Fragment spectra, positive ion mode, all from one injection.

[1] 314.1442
85.029 9 C4H5O2+
89.060 100 C4H9O2+
97.029 3
99.044 4
117.055 16 C5H9O3+
127.039 2
135.065 19 C5H11O4+
145.049 2
Result: Composition C11H24NO9+; not identified further. (p = 1.00). RT 59 s.

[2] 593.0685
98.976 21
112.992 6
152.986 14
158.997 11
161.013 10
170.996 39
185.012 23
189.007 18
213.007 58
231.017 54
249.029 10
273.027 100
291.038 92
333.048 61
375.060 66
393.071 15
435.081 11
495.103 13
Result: Not annotated. RT 60 s.

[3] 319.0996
81.070 2 C6H9+
85.029 1 C4H5O2+
85.065 1 C5H9O+
95.086 3 C7H11+
123.081 3 C8H11O+
141.091 8 C8H13O2+
157.047 25 C5H10NaO4+
161.092 1
174.112 4
185.042 4 C6H10NaO5+
189.123 1
190.126 1
203.052 8 C6H12NaO6+
245.063 4 C8H14NaO7+ (C3H6O2 lost)
257.100 1 C10H18NaO6+ (CH2O3 lost)
273.094 14 C10H18NaO7+ (CH2O2 lost)
301.089 2 C11H18NaO8+ (H2O lost)
319.100 100 C11H20NaO9+ (precursor)
Result: C11H20NaO9+; most likely C11H20O9 as [M+Na]+. No structure assigned. (p = 0.94). RT 61 s.

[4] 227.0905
91.055 2
93.070 3
103.055 4 C8H7+
107.049 5 C7H7O+
121.065 10 C8H9O+
123.044 2
131.049 7 C9H7O+ (C2H8O4 lost)
137.060 7 C8H9O2+ (C3H6O3 lost)
140.046 3
148.051 2
149.060 19 C9H9O2+ (C2H6O3 lost)
155.070 2
159.044 8 C10H7O2+ (CH8O3 lost)
167.070 100 C9H11O3+ (C2H4O2 lost)
177.054 34 C10H9O3+ (CH6O2 lost)
181.049 3
209.080 8 C11H13O4+ (H2O lost)
Result: Composition C11H15O5+; not identified further. (p = 1.00). RT 62 s.

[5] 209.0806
84.960 9
91.055 6 C7H7+
93.034 6 C6H5O+
93.070 14 C7H9+
95.050 4
105.070 3
107.050 6 C7H7O+
121.028 13 C7H5O2+ (C4H8O2 lost)
121.065 25 C8H9O+ (C3H4O3 lost)
131.049 12 C9H7O+ (C2H6O3 lost)
133.065 3
135.044 10 C8H7O2+ (C3H6O2 lost)
149.060 100 C9H9O2+ (C2H4O2 lost)
159.044 12 C10H7O2+ (CH6O2 lost)
177.054 82 C10H9O3+ (CH4O lost)
191.070 12 C11H11O3+ (H2O lost)
195.065 23 C10H11O4+ (CH2 lost)
209.081 15 C11H13O4+ (precursor)
Result: Composition C11H13O4+; not identified further. (p = 1.00). RT 67 s.

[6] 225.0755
79.055 3
85.065 5 C5H9O+
91.055 26 C7H7+
119.049 39 C8H7O+
129.033 2
145.028 4
147.044 100 C9H7O2+ (C2H6O3 lost)
165.055 10 C9H9O3+ (C2H4O2 lost)
175.039 45 C10H7O3+ (CH6O2 lost)
177.055 6 C10H9O3+ (CH4O2 lost)
179.070 3
189.054 22 C11H9O3+ (2 H2O lost)
193.049 30 C10H9O4+ (CH4O lost)
207.065 17 C11H11O4+ (H2O lost)
211.060 4 C10H11O5+ (CH2 lost)
225.075 10 C11H13O5+ (precursor)
Result: Composition C11H13O5+; not identified further. Likely class: Prenol lipids. (p = 1.00). RT 81 s.

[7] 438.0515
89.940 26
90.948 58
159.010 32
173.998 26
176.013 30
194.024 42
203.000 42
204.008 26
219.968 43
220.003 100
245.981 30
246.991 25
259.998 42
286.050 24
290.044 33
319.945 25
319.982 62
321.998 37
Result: Not annotated. RT 82 s.

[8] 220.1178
85.065 8 C5H9O+
86.097 3 C5H12N+
90.055 100 C3H8NO2+
95.049 4 C6H7O+
98.024 11 C4H4NO2+
100.040 2 C4H6NO2+
103.076 6 C5H11O2+
113.060 2 C6H9O2+
116.034 16 C4H6NO3+
124.076 19 C7H10NO+ (C2H8O4 lost)
142.086 9 C7H12NO2+ (C2H6O3 lost)
156.102 2 C8H14NO2+ (CH2O2 + H2O lost)
160.097 2 C7H14NO3+ (C2H4O2 lost)
166.086 5 C9H12NO2+ (3 H2O lost)
174.112 4 C8H16NO3+ (CH2O2 lost)
184.097 31 C9H14NO3+ (2 H2O lost)
202.107 46 C9H16NO4+ (H2O lost)
220.118 38 C9H18NO5+ (precursor)
Result: [M+H]+, C9H17NO5, CC(C)(CO)C(O)C(=O)NCCC(=O)O, pantothenic acid [level 2]. Compound class: Organic oxygen compounds / Organooxygen compounds. RT 91 s.

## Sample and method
Source: Stachytarpheta cayennensis
MS platform: Q Exactive
Extract: methanol-water (4:1)
Method: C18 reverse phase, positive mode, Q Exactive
Material: plant
Latitude and longitude as deposited: 21.59 N, 157.96 W
Dataset: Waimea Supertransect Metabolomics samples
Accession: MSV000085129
